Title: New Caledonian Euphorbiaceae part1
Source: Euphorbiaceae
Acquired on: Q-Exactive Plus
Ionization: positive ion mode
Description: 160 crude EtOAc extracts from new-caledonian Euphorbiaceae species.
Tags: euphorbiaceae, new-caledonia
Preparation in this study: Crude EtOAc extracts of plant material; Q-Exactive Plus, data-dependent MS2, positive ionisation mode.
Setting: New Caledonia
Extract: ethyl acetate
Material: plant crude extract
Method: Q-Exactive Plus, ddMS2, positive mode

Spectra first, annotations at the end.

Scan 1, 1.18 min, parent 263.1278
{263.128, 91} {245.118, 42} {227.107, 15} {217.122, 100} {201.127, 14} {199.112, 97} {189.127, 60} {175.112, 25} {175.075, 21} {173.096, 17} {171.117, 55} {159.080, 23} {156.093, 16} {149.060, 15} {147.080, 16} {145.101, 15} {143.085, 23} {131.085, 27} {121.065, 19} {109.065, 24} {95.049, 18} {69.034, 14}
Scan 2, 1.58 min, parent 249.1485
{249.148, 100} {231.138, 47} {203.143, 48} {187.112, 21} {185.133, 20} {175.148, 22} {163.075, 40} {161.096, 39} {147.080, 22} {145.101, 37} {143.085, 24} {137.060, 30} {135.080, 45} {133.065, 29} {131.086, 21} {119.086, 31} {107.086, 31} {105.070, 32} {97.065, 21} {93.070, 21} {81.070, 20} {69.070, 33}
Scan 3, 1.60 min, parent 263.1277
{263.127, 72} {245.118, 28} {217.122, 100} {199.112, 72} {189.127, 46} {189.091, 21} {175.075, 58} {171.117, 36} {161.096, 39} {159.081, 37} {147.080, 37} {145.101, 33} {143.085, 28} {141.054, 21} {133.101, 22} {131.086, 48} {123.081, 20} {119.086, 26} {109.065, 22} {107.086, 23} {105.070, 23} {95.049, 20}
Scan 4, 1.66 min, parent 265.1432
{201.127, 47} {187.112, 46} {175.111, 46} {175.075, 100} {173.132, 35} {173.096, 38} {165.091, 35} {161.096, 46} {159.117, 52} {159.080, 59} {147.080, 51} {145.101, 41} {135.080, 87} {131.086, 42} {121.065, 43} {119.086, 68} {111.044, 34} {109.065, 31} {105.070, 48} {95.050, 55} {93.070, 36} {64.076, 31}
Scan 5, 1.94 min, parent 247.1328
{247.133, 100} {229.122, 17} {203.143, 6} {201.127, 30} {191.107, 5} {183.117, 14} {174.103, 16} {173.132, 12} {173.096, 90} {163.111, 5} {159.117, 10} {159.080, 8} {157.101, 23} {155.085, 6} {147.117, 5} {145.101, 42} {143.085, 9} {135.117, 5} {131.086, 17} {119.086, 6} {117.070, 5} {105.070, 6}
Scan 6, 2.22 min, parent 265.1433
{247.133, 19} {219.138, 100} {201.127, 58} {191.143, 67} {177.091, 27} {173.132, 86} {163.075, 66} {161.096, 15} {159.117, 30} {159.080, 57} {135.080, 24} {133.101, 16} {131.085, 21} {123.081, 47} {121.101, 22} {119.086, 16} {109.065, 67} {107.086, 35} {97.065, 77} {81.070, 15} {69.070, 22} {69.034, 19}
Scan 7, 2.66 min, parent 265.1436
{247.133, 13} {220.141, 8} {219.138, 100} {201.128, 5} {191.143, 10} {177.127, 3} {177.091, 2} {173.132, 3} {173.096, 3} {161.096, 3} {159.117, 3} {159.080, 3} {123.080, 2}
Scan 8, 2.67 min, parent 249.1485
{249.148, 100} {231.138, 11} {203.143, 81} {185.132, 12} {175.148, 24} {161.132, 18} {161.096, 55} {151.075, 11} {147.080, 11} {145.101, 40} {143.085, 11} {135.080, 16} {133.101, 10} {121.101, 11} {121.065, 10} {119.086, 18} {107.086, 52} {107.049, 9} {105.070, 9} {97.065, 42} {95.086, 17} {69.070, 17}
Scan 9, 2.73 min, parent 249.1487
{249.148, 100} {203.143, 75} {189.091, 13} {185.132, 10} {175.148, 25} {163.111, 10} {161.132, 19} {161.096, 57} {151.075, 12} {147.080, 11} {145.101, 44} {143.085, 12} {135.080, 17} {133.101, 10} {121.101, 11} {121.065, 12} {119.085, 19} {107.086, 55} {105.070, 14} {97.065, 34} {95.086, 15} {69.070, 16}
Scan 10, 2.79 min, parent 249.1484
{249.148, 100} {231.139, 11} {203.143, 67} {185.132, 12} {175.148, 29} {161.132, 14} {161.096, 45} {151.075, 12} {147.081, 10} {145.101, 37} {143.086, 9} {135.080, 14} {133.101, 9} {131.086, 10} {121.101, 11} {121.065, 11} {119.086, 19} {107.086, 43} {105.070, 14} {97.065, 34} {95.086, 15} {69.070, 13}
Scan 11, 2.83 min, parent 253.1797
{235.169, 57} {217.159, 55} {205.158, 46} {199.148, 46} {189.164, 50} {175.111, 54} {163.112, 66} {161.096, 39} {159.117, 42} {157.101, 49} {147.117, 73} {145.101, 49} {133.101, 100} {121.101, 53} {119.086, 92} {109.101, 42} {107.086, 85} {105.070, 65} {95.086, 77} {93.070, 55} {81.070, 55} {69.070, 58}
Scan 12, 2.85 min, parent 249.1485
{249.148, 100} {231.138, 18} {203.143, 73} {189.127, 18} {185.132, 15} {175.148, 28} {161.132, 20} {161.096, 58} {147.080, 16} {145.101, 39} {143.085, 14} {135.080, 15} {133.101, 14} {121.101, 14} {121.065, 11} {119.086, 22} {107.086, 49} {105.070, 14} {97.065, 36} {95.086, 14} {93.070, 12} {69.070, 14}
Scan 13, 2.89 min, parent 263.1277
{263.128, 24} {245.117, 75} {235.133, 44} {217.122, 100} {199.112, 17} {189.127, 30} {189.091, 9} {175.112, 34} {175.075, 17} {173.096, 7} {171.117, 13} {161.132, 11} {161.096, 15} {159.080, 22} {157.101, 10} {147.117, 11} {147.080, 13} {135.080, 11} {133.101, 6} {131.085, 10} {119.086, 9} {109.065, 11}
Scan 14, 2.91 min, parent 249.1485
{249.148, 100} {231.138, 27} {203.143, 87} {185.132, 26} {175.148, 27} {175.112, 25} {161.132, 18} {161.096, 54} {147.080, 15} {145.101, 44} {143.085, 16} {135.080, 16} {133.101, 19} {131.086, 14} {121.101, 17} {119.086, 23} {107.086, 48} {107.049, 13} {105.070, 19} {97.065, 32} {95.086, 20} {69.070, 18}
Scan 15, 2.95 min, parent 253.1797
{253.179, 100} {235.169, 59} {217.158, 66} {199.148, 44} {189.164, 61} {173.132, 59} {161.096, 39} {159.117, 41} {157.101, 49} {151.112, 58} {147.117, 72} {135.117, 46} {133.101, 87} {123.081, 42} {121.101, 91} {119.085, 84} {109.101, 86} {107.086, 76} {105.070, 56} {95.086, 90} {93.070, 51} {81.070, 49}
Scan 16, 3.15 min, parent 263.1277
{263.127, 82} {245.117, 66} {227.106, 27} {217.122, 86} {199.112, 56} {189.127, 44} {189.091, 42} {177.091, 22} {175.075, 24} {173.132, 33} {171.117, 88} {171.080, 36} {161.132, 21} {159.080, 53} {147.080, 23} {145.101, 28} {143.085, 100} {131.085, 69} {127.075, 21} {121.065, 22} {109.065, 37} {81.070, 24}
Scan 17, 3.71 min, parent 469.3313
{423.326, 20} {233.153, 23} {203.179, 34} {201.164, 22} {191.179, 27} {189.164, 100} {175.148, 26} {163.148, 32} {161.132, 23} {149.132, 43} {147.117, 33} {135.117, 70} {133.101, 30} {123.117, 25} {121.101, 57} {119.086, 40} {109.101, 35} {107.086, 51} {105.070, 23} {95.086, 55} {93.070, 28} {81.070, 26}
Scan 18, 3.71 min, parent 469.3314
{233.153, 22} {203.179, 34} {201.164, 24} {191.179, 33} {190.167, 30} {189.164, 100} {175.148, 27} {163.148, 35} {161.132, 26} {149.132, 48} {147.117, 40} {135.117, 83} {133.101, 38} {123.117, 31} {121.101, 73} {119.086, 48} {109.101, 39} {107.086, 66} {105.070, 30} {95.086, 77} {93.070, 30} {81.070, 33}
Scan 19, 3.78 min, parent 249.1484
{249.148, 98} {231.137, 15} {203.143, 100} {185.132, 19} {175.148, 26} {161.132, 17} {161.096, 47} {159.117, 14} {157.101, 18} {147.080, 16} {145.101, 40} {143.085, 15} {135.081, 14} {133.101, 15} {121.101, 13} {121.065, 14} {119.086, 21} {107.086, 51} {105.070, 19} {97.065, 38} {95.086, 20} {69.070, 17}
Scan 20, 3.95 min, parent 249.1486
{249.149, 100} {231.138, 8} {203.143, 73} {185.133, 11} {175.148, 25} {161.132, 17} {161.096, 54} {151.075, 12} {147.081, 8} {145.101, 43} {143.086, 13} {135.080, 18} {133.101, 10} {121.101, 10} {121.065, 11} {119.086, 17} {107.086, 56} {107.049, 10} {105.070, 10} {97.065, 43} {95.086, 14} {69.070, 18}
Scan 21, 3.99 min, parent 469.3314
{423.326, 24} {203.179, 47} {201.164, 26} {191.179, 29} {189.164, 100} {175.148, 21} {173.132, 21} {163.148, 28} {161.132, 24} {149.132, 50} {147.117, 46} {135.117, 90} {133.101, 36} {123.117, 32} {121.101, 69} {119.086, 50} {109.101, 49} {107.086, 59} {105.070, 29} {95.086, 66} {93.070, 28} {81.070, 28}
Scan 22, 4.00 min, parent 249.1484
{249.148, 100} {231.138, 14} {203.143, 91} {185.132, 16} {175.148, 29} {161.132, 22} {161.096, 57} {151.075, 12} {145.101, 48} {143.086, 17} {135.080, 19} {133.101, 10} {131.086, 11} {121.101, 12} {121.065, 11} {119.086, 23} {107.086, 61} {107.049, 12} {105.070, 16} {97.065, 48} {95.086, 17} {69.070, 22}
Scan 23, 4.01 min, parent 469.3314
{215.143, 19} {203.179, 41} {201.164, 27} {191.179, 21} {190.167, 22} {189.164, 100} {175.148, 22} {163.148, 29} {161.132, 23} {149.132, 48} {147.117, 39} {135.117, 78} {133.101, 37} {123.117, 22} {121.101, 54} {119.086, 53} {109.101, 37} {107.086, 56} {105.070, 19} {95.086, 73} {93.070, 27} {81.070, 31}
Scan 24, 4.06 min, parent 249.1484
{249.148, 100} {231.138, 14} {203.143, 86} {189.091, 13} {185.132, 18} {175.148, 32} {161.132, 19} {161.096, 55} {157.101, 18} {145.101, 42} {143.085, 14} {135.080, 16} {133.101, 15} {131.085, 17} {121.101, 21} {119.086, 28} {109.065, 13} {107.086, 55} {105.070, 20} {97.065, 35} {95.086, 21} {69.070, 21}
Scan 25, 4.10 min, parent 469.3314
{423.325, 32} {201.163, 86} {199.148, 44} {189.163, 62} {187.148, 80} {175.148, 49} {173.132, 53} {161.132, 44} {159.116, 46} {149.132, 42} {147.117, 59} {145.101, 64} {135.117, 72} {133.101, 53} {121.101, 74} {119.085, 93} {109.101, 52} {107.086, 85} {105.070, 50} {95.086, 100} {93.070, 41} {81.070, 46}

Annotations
1 (263.1278): [M+H]+ of C15H18O4; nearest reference CC1C(=O)OC2C3=C(CO)C(=O)C=CC3(C)CCC12, or a close isomer.
Peaks: 69.034 C4H5O+; 95.049 C6H7O+; 121.065 C8H9O+; 131.085 C10H11+; 143.085 C11H11+; 147.080 C10H11O+; 149.060 C9H9O2+; 156.093 C12H12+•; 159.080 C11H11O+; 171.117 C13H15+; 173.096 C12H13O+; 175.075 C11H11O2+; 175.112 C12H15O+; 189.127 C13H17O+; 199.112 C14H15O+; 217.122 C14H17O2+; 227.107 C15H15O2+; 245.118 C15H17O3+; 263.128 precursor
2 (249.1485): Level 3: C15H20O3 | [M+H]+ | parthenolide or isomer | C=C1C(=O)OC2C1CCC(C)=CCCC1(C)OC21 Alternative with the same formula: Damsin (C=C1C(=O)OC2C1CCC(C)C1CCC(=O)C12C). Compound class: Lipids and lipid-like molecules / Prenol lipids.
Peaks: 69.070 C5H9+; 81.070 C6H9+; 93.070 C7H9+; 105.070 C8H9+; 107.086 C8H11+; 119.086 C9H11+; 131.086 C10H11+; 133.065 C9H9O+; 137.060 C8H9O2+; 143.085 C11H11+; 147.080 C10H11O+; 161.096 C11H13O+; 175.148 C13H19+; 185.133 C14H17+; 203.143 C14H19O+; 231.138 C15H19O2+; 249.148 precursor
3 (263.1277): [M+H]+ of C15H18O4. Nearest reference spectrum Austricine, CC1=CC(=O)C2=C(C)CC(O)C3C(C)C(=O)OC3C12; the fit is partial, so an isomer is as likely. The isomer CC1C(=O)OC2C3=C(CO)C(=O)C=CC3(C)CCC12 fits about as well. (Organoheterocyclic compounds / Lactones).
Peaks: 95.049 C6H7O+; 105.070 C8H9+; 109.065 C7H9O+; 119.086 C9H11+; 123.081 C8H11O+; 131.086 C10H11+; 143.085 C11H11+; 147.080 C10H11O+; 159.081 C11H11O+; 161.096 C11H13O+; 171.117 C13H15+; 175.075 C11H11O2+; 189.091 C12H13O2+; 189.127 C13H17O+; 199.112 C14H15O+; 217.122 C14H17O2+; 245.118 C15H17O3+; 263.127 precursor
4 (265.1432): Ion C15H21O4+; neutral C15H20O4, RDBE 6; structure open.
Peaks: 93.070 C7H9+; 95.050 C6H7O+; 105.070 C8H9+; 109.065 C7H9O+; 111.044 C6H7O2+; 119.086 C9H11+; 121.065 C8H9O+; 131.086 C10H11+; 135.080 C9H11O+; 147.080 C10H11O+; 159.080 C11H11O+; 161.096 C11H13O+; 165.091 C10H13O2+; 173.096 C12H13O+; 173.132 C13H17+; 175.075 C11H11O2+; 175.111 C12H15O+; 187.112 C13H15O+; 201.127 C14H17O+
5 (247.1328): C15H18O3, [M+H]+: Leucodin or an isomer (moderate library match). C12OC(=O)C(C)C1CCC(C)=C1C(=O)CC(C)=C12 Could also be CC1=CC(=O)C2=C(C)CCC3C(C)C(=O)OC3C12.
Peaks: 105.070 C8H9+; 119.086 C9H11+; 131.086 C10H11+; 135.117 C10H15+; 155.085 C12H11+; 159.080 C11H11O+; 163.111 C11H15O+; 173.096 C12H13O+; 173.132 C13H17+; 174.103 C12H14O+•; 183.117 C14H15+; 201.127 C14H17O+; 229.122 C15H17O2+; 247.133 precursor
6 (265.1433): Level 3: C15H20O4 | [M+H]+ | CC(C(=O)O)=C1CCC2(C)CCC(=O)C(C)C2C1=O or isomer.
Peaks: 69.070 C5H9+; 81.070 C6H9+; 97.065 C6H9O+; 107.086 C8H11+; 109.065 C7H9O+; 119.086 C9H11+; 123.081 C8H11O+; 131.085 C10H11+; 135.080 C9H11O+; 159.080 C11H11O+; 161.096 C11H13O+; 173.132 C13H17+; 177.091 C11H13O2+; 191.143 C13H19O+; 201.127 C14H17O+; 219.138 C14H19O2+; 247.133 C15H19O3+
7 (265.1436): [M+H]+ of C15H20O4; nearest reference C1CC2(C)CCC(=C(C)C(=O)O)C(=O)C2C(C)C1=O, or a close isomer.
Peaks: 123.080 C8H11O+; 159.080 C11H11O+; 161.096 C11H13O+; 173.096 C12H13O+; 173.132 C13H17+; 177.091 C11H13O2+; 177.127 C12H17O+; 191.143 C13H19O+; 201.128 C14H17O+; 219.138 C14H19O2+; 247.133 C15H19O3+
8 (249.1485): C15H20O3, [M+H]+: Terrecyclic Acid or an isomer (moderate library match). C=C1C(=O)CC2C3CCC(C(=O)O)C12CC3(C)C Ambiguous: Eremofortin B (C=C(C)C1CC2(C)C(=CC1=O)C1OC1C(O)C2C) fits too.
Peaks: 95.086 C7H11+; 105.070 C8H9+; 107.086 C8H11+; 119.086 C9H11+; 143.085 C11H11+; 147.080 C10H11O+; 151.075 C9H11O2+; 161.096 C11H13O+; 161.132 C12H17+; 175.148 C13H19+; 185.132 C14H17+; 203.143 C14H19O+; 231.138 C15H19O2+; 249.148 precursor
9 (249.1487): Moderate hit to Eremofortin B, OC1C2OC2C2=CC(=O)C(C(=C)C)CC2(C)C1C; C15H20O3 as [M+H]+. The formula is firmer than the structure. Alternative with the same formula: CC(C)=C1CC2(C)C(=CC1=O)C1OC1C(O)C2C.
Peaks: 69.070 C5H9+; 95.086 C7H11+; 105.070 C8H9+; 107.086 C8H11+; 119.085 C9H11+; 121.065 C8H9O+; 135.080 C9H11O+; 143.085 C11H11+; 147.080 C10H11O+; 151.075 C9H11O2+; 161.096 C11H13O+; 161.132 C12H17+; 163.111 C11H15O+; 175.148 C13H19+; 185.132 C14H17+; 189.091 C12H13O2+; 203.143 C14H19O+; 249.148 precursor
10 (249.1484): C15H20O3, [M+H]+: Eremofortin B or an isomer (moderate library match). C=C(C)C1CC2(C)C(=CC1=O)C1OC1C(O)C2C Alternative with the same formula: CC(C)=C1CC2(C)C(=CC1=O)C1OC1C(O)C2C. Compound class: Organoheterocyclic compounds / Oxepanes.
Peaks: 69.070 C5H9+; 95.086 C7H11+; 105.070 C8H9+; 107.086 C8H11+; 119.086 C9H11+; 121.065 C8H9O+; 131.086 C10H11+; 135.080 C9H11O+; 143.086 C11H11+; 147.081 C10H11O+; 151.075 C9H11O2+; 161.096 C11H13O+; 161.132 C12H17+; 175.148 C13H19+; 185.132 C14H17+; 203.143 C14H19O+; 231.139 C15H19O2+; 249.148 precursor
11 (253.1797): Tentative: ilicic acid (C15H24O3, [M+H]+), C1(C(=C)C(=O)O)CCC2(C)CCCC(C)(O)C2C1, or a close isomer.
Peaks: 81.070 C6H9+; 93.070 C7H9+; 95.086 C7H11+; 105.070 C8H9+; 107.086 C8H11+; 109.101 C8H13+; 119.086 C9H11+; 147.117 C11H15+; 157.101 C12H13+; 189.164 C14H21+; 199.148 C15H19+; 217.159 C15H21O+; 235.169 C15H23O2+
12 (249.1485): C15H20O3, [M+H]+: Eremofortin B or an isomer (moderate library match). C=C(C)C1CC2(C)C(=CC1=O)C1OC1C(O)C2C Alternative with the same formula: CC(C)=C1CC2(C)C(=CC1=O)C1OC1C(O)C2C. (Oxepanes).
Peaks: 69.070 C5H9+; 93.070 C7H9+; 95.086 C7H11+; 105.070 C8H9+; 107.086 C8H11+; 119.086 C9H11+; 121.065 C8H9O+; 135.080 C9H11O+; 143.085 C11H11+; 147.080 C10H11O+; 161.096 C11H13O+; 161.132 C12H17+; 175.148 C13H19+; 185.132 C14H17+; 189.127 C13H17O+; 203.143 C14H19O+; 231.138 C15H19O2+; 249.148 precursor
13 (263.1277): Level 3: C15H18O4 | [M+H]+ | 9-(hydroxymethyl)-3,6-dimethyl-3,3a,4,5,9a,9b-hexahydroazuleno[4,5-b]furan-2,7-dione or isomer | CC1=C2C(=O)C=C(CO)C2C2OC(=O)C(C)C2CC1 Could also be CC1C(=O)OC2C3=C(CO)C(=O)C=CC3(C)CCC12. Belongs to Organoheterocyclic compounds / Lactones.
Peaks: 119.086 C9H11+; 131.085 C10H11+; 147.080 C10H11O+; 147.117 C11H15+; 157.101 C12H13+; 159.080 C11H11O+; 161.096 C11H13O+; 161.132 C12H17+; 171.117 C13H15+; 173.096 C12H13O+; 175.075 C11H11O2+; 175.112 C12H15O+; 189.091 C12H13O2+; 189.127 C13H17O+; 199.112 C14H15O+; 217.122 C14H17O2+; 235.133 C14H19O3+; 245.117 C15H17O3+; 263.128 precursor
14 (249.1485): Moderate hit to Terrecyclic Acid, C=C1C(=O)CC2C3CCC(C(=O)O)C12CC3(C)C; C15H20O3 as [M+H]+. The formula is firmer than the structure. Alternative with the same formula: Eremofortin B (C=C(C)C1CC2(C)C(=CC1=O)C1OC1C(O)C2C).
Peaks: 95.086 C7H11+; 105.070 C8H9+; 107.086 C8H11+; 119.086 C9H11+; 131.086 C10H11+; 143.085 C11H11+; 147.080 C10H11O+; 161.096 C11H13O+; 161.132 C12H17+; 175.112 C12H15O+; 175.148 C13H19+; 185.132 C14H17+; 203.143 C14H19O+; 231.138 C15H19O2+; 249.148 precursor
15 (253.1797): Tentative: Walleminone (C15H24O3, [M+H]+), C=C1CC(O)C(O)C(C)C(=O)CC2C1CC2(C)C, or a close isomer. Could also be ilicic acid (C=C(C(=O)O)C1CCC2(C)CCCC(C)(O)C2C1). Class: Lipids and lipid-like molecules / Prenol lipids.
Peaks: 81.070 C6H9+; 93.070 C7H9+; 95.086 C7H11+; 105.070 C8H9+; 107.086 C8H11+; 109.101 C8H13+; 119.085 C9H11+; 123.081 C8H11O+; 135.117 C10H15+; 147.117 C11H15+; 151.112 C10H15O+; 189.164 C14H21+; 217.158 C15H21O+; 235.169 C15H23O2+; 253.179 precursor
16 (263.1277): [M+H]+ of C15H18O4; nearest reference CC1C(=O)OC2C3=C(CO)C(=O)C=CC3(C)CCC12, or a close isomer. Ambiguous: 9-(hydroxymethyl)-3,6-dimethyl-3,3a,4,5,9a,9b-hexahydroazuleno[4,5-b]furan-2,7-dione (CC1=C2C(=O)C=C(CO)C2C2OC(=O)C(C)C2CC1) fits too.
Peaks: 81.070 C6H9+; 121.065 C8H9O+; 131.085 C10H11+; 143.085 C11H11+; 147.080 C10H11O+; 159.080 C11H11O+; 161.132 C12H17+; 171.080 C12H11O+; 171.117 C13H15+; 173.132 C13H17+; 175.075 C11H11O2+; 189.091 C12H13O2+; 189.127 C13H17O+; 199.112 C14H15O+; 217.122 C14H17O2+; 227.106 C15H15O2+; 245.117 C15H17O3+; 263.127 precursor
17 (469.3313): Level 3: C30H44O4 | [M+H]+ | C1C(=O)C2C3(C)CCC(=O)C(C)(C)C3CCC2(C)C2(C)CCC3(C)CCC(C)(C(=O)O)CC3=C12 or isomer.
Peaks: 81.070 C6H9+; 93.070 C7H9+; 95.086 C7H11+; 105.070 C8H9+; 107.086 C8H11+; 109.101 C8H13+; 119.086 C9H11+; 123.117 C9H15+; 135.117 C10H15+; 147.117 C11H15+; 149.132 C11H17+; 161.132 C12H17+; 163.148 C12H19+; 175.148 C13H19+; 189.164 C14H21+; 423.326 C29H43O2+
18 (469.3314): [M+H]+ of C30H44O4; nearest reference CC1(C(=O)O)CCC2(C)CCC3(C)C(=C2C1)CC(=O)C1C2(C)CCC(=O)C(C)(C)C2CCC13C, or a close isomer.
Peaks: 81.070 C6H9+; 93.070 C7H9+; 95.086 C7H11+; 105.070 C8H9+; 107.086 C8H11+; 109.101 C8H13+; 119.086 C9H11+; 123.117 C9H15+; 135.117 C10H15+; 147.117 C11H15+; 149.132 C11H17+; 161.132 C12H17+; 163.148 C12H19+; 175.148 C13H19+; 189.164 C14H21+
19 (249.1484): [M+H]+ of C15H20O3. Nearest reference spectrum Terrecyclic Acid, C=C1C(=O)CC2C3CCC(C(=O)O)C12CC3(C)C; the fit is partial, so an isomer is as likely. Could also be Quadrone (CC1(C)CC23C4COC(=O)C2CCC1C3CC4=O). (Prenol lipids).
Peaks: 95.086 C7H11+; 105.070 C8H9+; 107.086 C8H11+; 119.086 C9H11+; 143.085 C11H11+; 147.080 C10H11O+; 157.101 C12H13+; 161.096 C11H13O+; 161.132 C12H17+; 175.148 C13H19+; 185.132 C14H17+; 203.143 C14H19O+; 231.137 C15H19O2+; 249.148 precursor
20 (249.1486): Formula C15H20O3, ion [M+H]+. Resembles Eremofortin B (C1(=O)C=C2C3OC3C(O)C(C)C2(C)CC1C(=C)C) but not peak for peak; possibly an isomer. The spectrum does not separate it from CC(C)=C1CC2(C)C(=CC1=O)C1OC1C(O)C2C.
Peaks: 69.070 C5H9+; 95.086 C7H11+; 97.065 C6H9O+; 105.070 C8H9+; 107.086 C8H11+; 119.086 C9H11+; 121.065 C8H9O+; 135.080 C9H11O+; 143.086 C11H11+; 147.081 C10H11O+; 151.075 C9H11O2+; 161.096 C11H13O+; 161.132 C12H17+; 175.148 C13H19+; 203.143 C14H19O+; 249.149 precursor
21 (469.3314): [M+H]+ of C30H44O4; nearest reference CC1(C(=O)O)CCC2(C)CCC3(C)C(=C2C1)CC(=O)C1C2(C)CCC(=O)C(C)(C)C2CCC13C, or a close isomer.
Peaks: 81.070 C6H9+; 93.070 C7H9+; 95.086 C7H11+; 105.070 C8H9+; 107.086 C8H11+; 109.101 C8H13+; 119.086 C9H11+; 123.117 C9H15+; 135.117 C10H15+; 147.117 C11H15+; 149.132 C11H17+; 161.132 C12H17+; 163.148 C12H19+; 173.132 C13H17+; 175.148 C13H19+; 189.164 C14H21+; 423.326 C29H43O2+
22 (249.1484): C15H20O3, [M+H]+: Terrecyclic Acid or an isomer (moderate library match). C=C1C(=O)CC2C3CCC(C(=O)O)C12CC3(C)C The spectrum does not separate it from Quadrone (CC1(C)CC23C4COC(=O)C2CCC1C3CC4=O). Belongs to Lipids and lipid-like molecules / Prenol lipids.
Peaks: 95.086 C7H11+; 105.070 C8H9+; 107.086 C8H11+; 119.086 C9H11+; 131.086 C10H11+; 143.086 C11H11+; 151.075 C9H11O2+; 161.096 C11H13O+; 161.132 C12H17+; 175.148 C13H19+; 185.132 C14H17+; 203.143 C14H19O+; 231.138 C15H19O2+; 249.148 precursor
23 (469.3314): C30H44O4, [M+H]+: CC1(C(=O)O)CCC2(C)CCC3(C)C(=C2C1)CC(=O)C1C2(C)CCC(=O)C(C)(C)C2CCC13C or an isomer (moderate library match).
Peaks: 81.070 C6H9+; 93.070 C7H9+; 95.086 C7H11+; 105.070 C8H9+; 107.086 C8H11+; 109.101 C8H13+; 119.086 C9H11+; 123.117 C9H15+; 135.117 C10H15+; 147.117 C11H15+; 149.132 C11H17+; 161.132 C12H17+; 163.148 C12H19+; 175.148 C13H19+; 189.164 C14H21+; 215.143 C15H19O+
24 (249.1484): Level 3: C15H20O3 | [M+H]+ | Terrecyclic Acid or isomer | C=C1C(=O)CC2C3CCC(C(=O)O)C12CC3(C)C The spectrum does not separate it from Eremofortin B (C=C(C)C1CC2(C)C(=CC1=O)C1OC1C(O)C2C). (Lipids and lipid-like molecules > Prenol lipids).
Peaks: 95.086 C7H11+; 105.070 C8H9+; 107.086 C8H11+; 109.065 C7H9O+; 119.086 C9H11+; 131.085 C10H11+; 143.085 C11H11+; 157.101 C12H13+; 161.096 C11H13O+; 161.132 C12H17+; 175.148 C13H19+; 185.132 C14H17+; 203.143 C14H19O+; 231.138 C15H19O2+; 249.148 precursor
25 (469.3314): [M+H]+ of C30H44O4; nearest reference CC1(C(=O)O)CCC2(C)CCC3(C)C(=C2C1)CC(=O)C1C2(C)CCC(=O)C(C)(C)C2CCC13C, or a close isomer.
Peaks: 81.070 C6H9+; 93.070 C7H9+; 95.086 C7H11+; 105.070 C8H9+; 107.086 C8H11+; 109.101 C8H13+; 119.085 C9H11+; 135.117 C10H15+; 147.117 C11H15+; 149.132 C11H17+; 161.132 C12H17+; 173.132 C13H17+; 175.148 C13H19+; 187.148 C14H19+; 189.163 C14H21+; 199.148 C15H19+; 423.325 C29H43O2+
